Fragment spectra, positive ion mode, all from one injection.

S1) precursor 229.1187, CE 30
- dominant (above 60% of base peak): 70.0657 [C4H8N+], 142.0863 [C7H12NO2+]
- minor (5-25%): 58.0658 [C3H8N+], 60.0814 [C3H10N+], 72.0813 [C4H10N+], 84.0446 [C4H6NO+], 86.0966 [C5H12N+], 114.0550 [C5H8NO2+], 116.0706 [C5H10NO2+], 118.0862 [C5H12NO2+], 124.0757 [C7H10NO+], 170.0813 [C8H12NO3+], 183.1128 [C9H15N2O2+], 229.1176 [precursor]
Interpretation: Composition C10H17N2O4+; not identified further. Likely class: Carboxylic acids and derivatives. Retention time: 92 s.

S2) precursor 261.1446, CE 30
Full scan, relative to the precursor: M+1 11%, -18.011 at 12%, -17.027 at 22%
- dominant (above 60% of base peak): 86.0966 [C5H12N+]
- minor (5-25%): 68.0433, 69.0704 [C5H9+], 84.0446 [C4H6NO+], 84.0810 [C5H10N+], 98.0965, 144.1019, 148.0607 [C5H10NO4+], 197.1280, 215.1397 [C10H19N2O3+], 243.1348 [C11H19N2O4+], 261.1449 [precursor]
- trace (below 5%): 87.1000, 118.0864 [C5H12NO2+], 130.0864 [C6H12NO2+], 132.1018
Interpretation: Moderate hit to Leu-Glu, CC(C)CC(N)C(=O)NC(CCC(=O)O)C(=O)O; C11H20N2O5 as [M+H]+. The formula is firmer than the structure. The isomer Isoleucylglutamate (CCC(C)C(N)C(=O)NC(CCC(=O)O)C(=O)O) fits about as well. Retention time: 92 s.

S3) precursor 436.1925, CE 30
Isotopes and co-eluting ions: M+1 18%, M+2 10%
- dominant (above 60% of base peak): 116.0706 [C5H10NO2+]
- minor (5-25%): 70.0658 [C4H8N+], 86.0967 [C5H12N+], 102.0552 [C4H8NO2+], 131.0816 [C5H11N2O2+], 132.1020 [C6H14NO2+], 155.0816 [C7H11N2O2+], 173.0921 [C7H13N2O3+], 183.0770 [C8H11N2O3+], 187.1082 [C8H15N2O3+], 201.0872 [C8H13N2O4+], 237.0865 [C11H13N2O4+], 257.1132 [C11H17N2O5+], 274.1408, 316.1514, 321.1300 [C12H21N2O8+], 352.1506 [C16H22N3O6+], 436.1941 [precursor]
- trace (below 5%): 159.0763, 209.0922 [C10H13N2O3+], 382.1600, 400.1710 [C17H26N3O8+]
Interpretation: Likely formula C17H29N3O10 ([M+H]+, ion C17H30N3O10+). Retention time: 93 s.

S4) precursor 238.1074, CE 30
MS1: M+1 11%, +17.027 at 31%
- dominant (above 60% of base peak): 238.1075 [precursor]
- minor (5-25%): 89.0599 [C4H9O2+], 192.1017 [C11H14NO2+]
- trace (below 5%): 84.0811 [C5H10N+], 86.0967 [C5H12N+], 123.0440 [C7H7O2+], 133.0858 [C6H13O3+], 134.0966 [C9H12N+], 135.0680 [C8H9NO+•], 135.1044, 136.0759 [C8H10NO+], 137.0456, 143.1254, 147.0445 [C9H7O2+], 147.0634, 148.1122 [C10H14N+], 165.0551 [C9H9O3+], 165.1106, 174.0914 [C11H12NO+], 179.0944 [C10H13NO2+•], 192.0646 [C10H10NO3+], 220.0967 [C12H14NO3+]
Interpretation: Likely formula C12H15NO4 ([M+H]+, ion C12H16NO4+). Retention time: 94 s.

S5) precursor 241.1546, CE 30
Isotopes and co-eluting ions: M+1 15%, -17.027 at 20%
- dominant (above 60% of base peak): 241.1548 [precursor]
- trace (below 5%): 58.0658 [C3H8N+], 70.0658 [C4H8N+], 84.0810 [C5H10N+], 98.0964 [C6H12N+], 116.0706 [C5H10NO2+], 128.1070 [C7H14NO+], 144.1019 [C7H14NO2+], 196.0965 [C10H14NO3+], 212.1033
Interpretation: Composition C12H21N2O3+; not identified further. Retention time: 95 s.
Ranked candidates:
- N,N-dimethyl-prolyl-proline, C[N+]1(C)CCCC1C(=O)N1CCCC1C(=O)O as [M]+, p=0.30
- CN(C)CCC=CC(=O)N1CCCC1C(=O)O as [M+H]+ (in silico), p=0.03
- none of these, p=0.67

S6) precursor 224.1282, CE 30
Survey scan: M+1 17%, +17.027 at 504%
- dominant (above 60% of base peak): 224.1283 [precursor]
- major (25-60%): 93.0699 [C7H9+], 165.0549 [C9H9O3+]
- minor (5-25%): 58.0657 [C3H8N+], 60.0814 [C3H10N+], 79.0546 [C6H7+], 121.0649 [C8H9O+], 155.9748, 177.9566, 178.0864 [C10H12NO2+], 200.9727, 206.0817
- trace (below 5%): 59.9686, 70.0528, 70.0658 [C4H8N+], 84.0810 [C5H10N+], 91.0543 [C7H7+], 119.0488 [C8H7O+], 156.9821
Interpretation: Composition C12H18NO3+; not identified further. Retention time: 95 s.

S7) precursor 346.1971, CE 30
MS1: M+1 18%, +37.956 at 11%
- dominant (above 60% of base peak): 158.0813 [C7H12NO3+], 346.1975 [precursor]
- minor (5-25%): 70.0657 [C4H8N+], 72.0812 [C4H10N+], 86.0967 [C5H12N+], 140.0704 [C7H10NO2+], 172.0968 [C8H14NO3+], 229.1549 [C11H21N2O3+], 245.1132 [C10H17N2O5+], 328.1866 [C15H26N3O5+]
- trace (below 5%): 84.0447, 84.0810 [C5H10N+], 112.0395 [C5H6NO2+], 116.0706, 132.1017, 154.0860 [C8H12NO2+], 159.0850, 246.1817 [C11H24N3O3+]
Interpretation: Likely formula C15H27N3O6 ([M+H]+, ion C15H28N3O6+). Retention time: 96 s.
Ranked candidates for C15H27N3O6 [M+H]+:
- O=C(O)CCC(=O)NCCCCNCCCNC(=O)CCC(=O)O (in silico), p=0.22
- none of these, p=0.78

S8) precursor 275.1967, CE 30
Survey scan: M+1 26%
- dominant (above 60% of base peak): 84.0810 [C5H10N+], 159.1491 [C8H19N2O+], 213.1598 [C11H21N2O2+]
- major (25-60%): 86.0601 [C4H8NO+], 86.0965 [C5H12N+], 116.0706 [C5H10NO2+], 140.1069 [C8H14NO+], 257.1861 [C13H25N2O3+]
- minor (5-25%): 70.0656 [C4H8N+], 81.0337 [C5H5O+], 84.0446 [C4H6NO+], 85.0285 [C4H5O2+], 99.0440 [C5H7O2+], 130.0858 [C6H12NO2+], 132.0654 [C5H10NO3+], 138.0549 [C7H8NO2+], 142.1226 [C8H16NO+], 155.1178 [C8H15N2O+], 159.0277, 230.1381 [C11H20NO4+], 239.1753 [C13H23N2O2+], 275.1967 [precursor]
Interpretation: Likely formula C13H26N2O4 ([M+H]+, ion C13H27N2O4+). Retention time: 99 s.

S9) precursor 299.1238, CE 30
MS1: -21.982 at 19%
- dominant (above 60% of base peak): 70.0656 [C4H8N+], 155.0814 [C7H11N2O2+], 263.1025 [C13H15N2O4+], 299.1240 [precursor]
- major (25-60%): 97.0284 [C5H5O2+], 138.0551 [C7H8NO2+], 251.1024 [C12H15N2O4+], 253.1182 [C12H17N2O4+], 281.1141 [C13H17N2O5+]
- minor (5-25%): 81.0338 [C5H5O+], 84.0446 [C4H6NO+], 84.0809 [C5H10N+], 110.0602 [C6H8NO+], 116.0705 [C5H10NO2+], 121.0645 [C8H9O+], 139.0864 [C7H11N2O+], 150.0917 [C9H12NO+], 167.0813 [C8H11N2O2+], 185.0919 [C8H13N2O3+], 199.1082 [C9H15N2O3+], 209.0914 [C10H13N2O3+], 235.1089
Interpretation: Composition C13H19N2O6+; not identified further. Retention time: 99 s.

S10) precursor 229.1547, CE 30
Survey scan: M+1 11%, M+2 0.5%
- dominant (above 60% of base peak): 229.1548 [precursor]
- minor (5-25%): 70.0657 [C4H8N+], 142.0863 [C7H12NO2+]
- trace (below 5%): 58.0658 [C3H8N+], 60.0814 [C3H10N+], 86.0966 [C5H12N+], 114.0550 [C5H8NO2+], 116.0706 [C5H10NO2+], 124.0757 [C7H10NO+], 170.0813 [C8H12NO3+]
Interpretation: Composition C11H21N2O3+; not identified further. Retention time: 99 s.

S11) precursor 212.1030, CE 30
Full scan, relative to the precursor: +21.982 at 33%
- dominant (above 60% of base peak): 212.1033 [precursor]
- major (25-60%): 166.0977 [C8H12N3O+]
- minor (5-25%): 70.0658 [C4H8N+], 84.0811 [C5H10N+], 184.1080 [C8H14N3O2+], 195.0767 [C9H11N2O3+]
- trace (below 5%): 57.0411, 84.0449 [C4H6NO+], 88.0758 [C4H10NO+], 97.0524, 98.0601, 125.0711 [C6H9N2O+], 138.1024 [C7H12N3+], 194.0813, 195.1120
Interpretation: Composition C9H14N3O3+; not identified further. Retention time: 100 s.

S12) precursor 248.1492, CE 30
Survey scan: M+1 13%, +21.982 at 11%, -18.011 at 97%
- dominant (above 60% of base peak): 115.0628, 184.1333 [C10H18NO2+], 230.1398
- major (25-60%): 86.0967 [C5H12N+], 97.0523, 202.1441 [C10H20NO3+], 224.9987
- minor (5-25%): 69.0343 [C4H5O+], 72.0812 [C4H10N+], 81.0337 [C5H5O+], 83.0493 [C5H7O+], 84.0811 [C5H10N+], 87.0999, 88.0391 [C3H6NO2+], 99.0443 [C5H7O2+], 132.1018 [C6H14NO2+], 166.1230 [C10H16NO+], 184.1174, 212.1287 [C11H18NO3+], 230.0477, 230.1030, 248.1485 [precursor]
Interpretation: Likely formula C11H21NO5 ([M+H]+, ion C11H22NO5+). Likely class: Carboxylic acids and derivatives. Retention time: 100 s.

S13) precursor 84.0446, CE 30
- dominant (above 60% of base peak): 56.0501 [C3H6N+], 84.0446 [precursor]
- minor (5-25%): 67.0547
- trace (below 5%): 55.0549, 57.0340, 74.9365
Interpretation: Composition C4H6NO+; not identified further. Possibly formed in the source. Retention time: 101 s.

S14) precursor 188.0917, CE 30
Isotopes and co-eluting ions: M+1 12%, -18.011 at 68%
- dominant (above 60% of base peak): 84.0447 [C4H6NO+], 86.0967 [C5H12N+], 170.0812 [C8H12NO3+]
- minor (5-25%): 69.9897, 72.0812 [C4H10N+], 84.0809 [C5H10N+], 88.0217, 89.0252, 96.0806 [C6H10N+], 100.0756 [C5H10NO+], 111.0437 [C6H7O2+], 124.0756 [C7H10NO+], 128.0707 [C6H10NO2+], 128.1070, 129.1106, 132.1020 [C6H14NO2+], 142.0864 [C7H12NO2+], 142.1225, 143.1175, 146.0598, 188.0907 [precursor]
- trace (below 5%): 95.0295
Interpretation: Composition C8H14NO4+; not identified further. Likely class: Carboxylic acids and derivatives. Retention time: 101 s.

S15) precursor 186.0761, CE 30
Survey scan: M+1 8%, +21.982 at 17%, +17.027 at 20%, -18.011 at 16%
- dominant (above 60% of base peak): 140.0706 [C7H10NO2+]
- major (25-60%): 88.0216, 112.0757 [C6H10NO+], 186.0760 [precursor]
- minor (5-25%): 55.9350, 83.0860 [C6H11+], 84.0448 [C4H6NO+], 86.0965 [C5H12N+], 90.9479, 105.9352, 114.0549 [C5H8NO2+], 116.0709 [C5H10NO2+], 123.9454, 126.0552 [C6H8NO2+], 128.1073, 128.9507, 142.0502 [C6H8NO3+], 145.1339, 146.9616, 163.9400, 168.0656 [C8H10NO3+], 181.9508
Interpretation: Composition C8H12NO4+; not identified further. Retention time: 101 s.

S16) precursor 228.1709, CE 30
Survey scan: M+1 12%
- dominant (above 60% of base peak): 70.0657 [C4H8N+], 142.0863 [C7H12NO2+]
- minor (5-25%): 58.0658 [C3H8N+], 60.0814 [C3H10N+], 86.0966 [C5H12N+], 114.0549 [C5H8NO2+], 116.0706 [C5H10NO2+], 124.0757 [C7H10NO+], 127.0867 [C6H11N2O+], 170.0814, 211.1442 [C11H19N2O2+], 228.1709 [precursor]
- trace (below 5%): 183.1490, 193.0973, 211.1105
Interpretation: Tentative composition C11H22N3O2+. Retention time: 102 s.
Ranked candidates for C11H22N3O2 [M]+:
- C[N+](C)(C)CCC(=O)N1CCCC1C(N)=O (in silico), p=0.07
- CC(C(=O)N1CCCC1C(N)=O)[N+](C)(C)C (in silico), p=0.03
- none of these, p=0.90

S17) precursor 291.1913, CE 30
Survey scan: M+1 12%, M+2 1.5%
- dominant (above 60% of base peak): 237.1600 [C13H21N2O2+]
- major (25-60%): 164.1071 [C10H14NO+]
- minor (5-25%): 84.0810 [C5H10N+], 86.0966 [C5H12N+], 142.1228 [C8H16NO+], 159.1493 [C8H19N2O+], 291.1915 [precursor]
- trace (below 5%): 81.0340 [C5H5O+], 86.0602 [C4H8NO+], 96.0445, 181.1329, 238.1625, 255.1706 [C13H23N2O3+], 273.1819 [C13H25N2O4+]
Interpretation: Tentative composition C13H27N2O5+. Retention time: 104 s.
Ranked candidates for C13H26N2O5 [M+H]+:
- CCC(=O)NCCCCCNCC(=O)C(O)C(O)CO (in silico), p=0.13
- none of these, p=0.87

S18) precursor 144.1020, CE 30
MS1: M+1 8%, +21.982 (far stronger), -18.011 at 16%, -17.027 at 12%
- dominant (above 60% of base peak): 86.0966 [C5H12N+]
- major (25-60%): 128.1070
- minor (5-25%): 60.0451 [C2H6NO+], 69.0706 [C5H9+], 71.0498 [C4H7O+], 72.0450 [C3H6NO+], 98.0601 [C5H8NO+], 98.0967 [C6H12N+], 99.0440 [C5H7O2+], 116.9721, 144.1021 [precursor]
- trace (below 5%): 83.9438, 108.1041
Interpretation: Composition C7H14NO2+; not identified further. Retention time: 104 s.

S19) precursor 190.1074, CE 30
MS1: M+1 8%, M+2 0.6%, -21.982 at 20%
- dominant (above 60% of base peak): 144.1020 [C7H14NO2+]
- minor (5-25%): 88.0395 [C3H6NO2+], 98.0965 [C6H12N+]
- trace (below 5%): 145.1055
Interpretation: Composition C8H16NO4+; not identified further. Retention time: 107 s.

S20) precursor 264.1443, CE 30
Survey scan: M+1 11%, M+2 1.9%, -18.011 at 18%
- dominant (above 60% of base peak): 200.1282 [C10H18NO3+], 246.1339 [C11H20NO5+]
- major (25-60%): 86.0966 [C5H12N+], 228.1232 [C11H18NO4+]
- minor (5-25%): 87.0318, 100.0216, 128.1071 [C7H14NO+], 131.0577, 146.0274, 182.1175 [C10H16NO2+], 187.0301, 201.1312, 218.1389 [C10H20NO4+], 247.1376
- trace (below 5%): 85.0286 [C4H5O2+], 88.0396 [C3H6NO2+], 98.0967 [C6H12N+], 114.0548 [C5H8NO2+], 132.1019 [C6H14NO2+], 154.0499, 190.0714 [C7H12NO5+], 229.1269
Interpretation: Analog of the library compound (CC(C)CC(NC(C=O)C(O)C(O)C(O)CO)C(=O)O); mass difference -30.0106, -CH2O. Likely C11H21NO6, observed as [M+H]+. Treat the relationship as a lead only. Retention time: 108 s.

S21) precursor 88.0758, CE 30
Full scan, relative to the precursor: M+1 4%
- dominant (above 60% of base peak): 88.0758 [precursor]
- minor (5-25%): 70.0657 [C4H8N+]
- trace (below 5%): 53.0393 [C4H5+], 61.0291, 71.0497 [C4H7O+], 86.0066
Interpretation: Likely formula C4H9NO ([M+H]+, ion C4H10NO+). Retention time: 108 s.

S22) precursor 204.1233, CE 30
- dominant (above 60% of base peak): 158.1176 [C8H16NO2+]
- major (25-60%): 112.1120 [C7H14N+], 130.0499 [C5H8NO3+], 186.0762
- minor (5-25%): 60.0449 [C2H6NO+], 84.0446 [C4H6NO+], 84.0809 [C5H10N+], 86.0966 [C5H12N+], 102.0548 [C4H8NO2+], 114.0551 [C5H8NO2+], 126.0551 [C6H8NO2+], 138.0550 [C7H8NO2+], 140.0707 [C7H10NO2+], 142.0496 [C6H8NO3+], 144.0649 [C6H10NO3+], 146.0602, 148.0606 [C5H10NO4+], 188.0704
- trace (below 5%): 98.0602 [C5H8NO+], 158.0813 [C7H12NO3+], 168.0654, 204.1230 [precursor]
Interpretation: Composition C9H18NO4+; not identified further. Retention time: 109 s.

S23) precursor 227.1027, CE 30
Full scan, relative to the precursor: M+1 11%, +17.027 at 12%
- dominant (above 60% of base peak): 227.1027 [precursor]
- major (25-60%): 167.0817 [C8H11N2O2+]
- minor (5-25%): 84.0447 [C4H6NO+], 84.0811 [C5H10N+], 149.0707 [C8H9N2O+], 191.0814 [C10H11N2O2+], 209.0920 [C10H13N2O3+]
- trace (below 5%): 61.0290 [C2H5O2+], 69.0703 [C5H9+], 70.0338, 70.0657 [C4H8N+], 83.0857 [C6H11+], 93.0696 [C7H9+], 97.1013 [C7H13+], 116.0705 [C5H10NO2+], 121.0757 [C7H9N2+], 128.1067 [C7H14NO+], 139.0375, 160.1439, 173.0713 [C10H9N2O+], 181.0971 [C9H13N2O2+], 211.1443
Interpretation: Likely formula C10H14N2O4 ([M+H]+, ion C10H15N2O4+). Retention time: 113 s.
Ranked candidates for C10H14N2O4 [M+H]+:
- O=C(O)CCC1C=NC(CCC(=O)O)C=N1, p=0.34
- none of these, p=0.66

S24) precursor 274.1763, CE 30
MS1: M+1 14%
- dominant (above 60% of base peak): 145.1337 [C7H17N2O+]
- major (25-60%): 86.0966 [C5H12N+], 128.1071 [C7H14NO+], 211.1444 [C11H19N2O2+], 274.1764 [precursor]
- minor (5-25%): 72.0450 [C3H6NO+], 84.0447 [C4H6NO+], 84.0811 [C5H10N+], 152.1071 [C9H14NO+], 169.1333 [C9H17N2O+], 256.0825, 256.1667, 257.1489 [C12H21N2O4+]
- trace (below 5%): 52.0782, 70.0658, 129.1015 [C6H13N2O+], 130.0493 [C5H8NO3+], 130.0870, 146.1364, 254.2055
Interpretation: Likely formula C12H23N3O4 ([M+H]+, ion C12H24N3O4+). Retention time: 115 s.
Ranked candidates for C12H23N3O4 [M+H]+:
- CC(=O)NCCCCCNC(=O)CCC(N)C(=O)O (in silico), p=0.17
- none of these, p=0.83

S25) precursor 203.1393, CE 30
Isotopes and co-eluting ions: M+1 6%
- dominant (above 60% of base peak): 86.0966 [C5H12N+]
- minor (5-25%): 84.0446 [C4H6NO+], 112.1123 [C7H14N+], 130.0497 [C5H8NO3+], 158.1176 [C8H16NO2+], 186.0759, 203.1422
- trace (below 5%): 60.0450, 84.0811 [C5H10N+], 144.0656
Interpretation: Composition C9H19N2O3+; not identified further. Retention time: 117 s.

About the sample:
MS platform: Thermo Scientific Q Exactive Plus
